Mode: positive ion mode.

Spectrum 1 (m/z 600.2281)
97.0287 (100) [C5H5O2+] 181.0491 (43) [C9H9O4+] 211.0597 (94) [C10H11O5+] 221.0798 (7) [C12H13O4+] 233.0799 (6) [C13H13O4+] 249.0756 (11) [C13H13O5+] 277.0702 (46) [C14H13O6+] 295.0807 (15) [C14H15O7+] 313.0912 (11) [C14H17O8+]
Result: Likely formula C27H34O14 ([M+NH4]+, ion C27H38NO14+). Class: Tannins. (p = 0.99). Retention 303 s.
Chance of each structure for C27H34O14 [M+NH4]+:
- 0.18 COc1cc(C(=O)OCC2(O)COC(OC3C(OCc4ccccc4)OC(CO)C(O)C3O)C2O)cc(OC)c1O
- 0.82 other

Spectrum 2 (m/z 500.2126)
81.0704 (14) [C6H9+] 121.1012 (8) [C9H13+] 127.0389 (4) [C6H7O3+] 149.0959 (100) [C10H13O+] 167.1064 (42) [C10H15O2+] 293.1377 (31) [C16H21O5+] 311.1482 (37) [C16H23O6+] 329.1591 (12) [C16H25O7+]
Result: Likely formula C23H30O11 ([M+NH4]+, ion C23H34NO11+). Class: Saccharolipids. (p = 1.00). Retention 302 s.

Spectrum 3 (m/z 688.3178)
61.0205 (4) 85.0289 (9) [C4H5O2+] 97.0291 (8) [C5H5O2+] 104.8974 (4) 127.0388 (6) [C6H7O3+] 131.0491 (18) [C9H7O+] 145.0492 (13) [C6H9O4+] 149.0961 (6) [C10H13O+] 163.0748 (6) [C10H11O2+] 215.1063 (11) [C14H15O2+]
259.0963 (6) [C15H15O4+] 267.1741 (33) [C19H23O+] 283.1683 (56) [C19H23O2+] 285.1849 (38) [C19H25O2+] 301.1791 (57) [C19H25O3+] 319.1907 (10) [C19H27O4+] 329.1739 (84) [C20H25O4+] 347.1845 (100) [C20H27O5+] 351.1081 (8) [C17H19O8+] 488.0488 (5)
549.8401 (5)
Result: Likely formula C32H46O15 ([M+NH4]+, ion C32H50NO15+). Class: Prenol lipids. (p = 0.97). Retention 301 s.

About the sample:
Organism: Salvia apiana
Acquired on: Orbitrap Fusion
Sample: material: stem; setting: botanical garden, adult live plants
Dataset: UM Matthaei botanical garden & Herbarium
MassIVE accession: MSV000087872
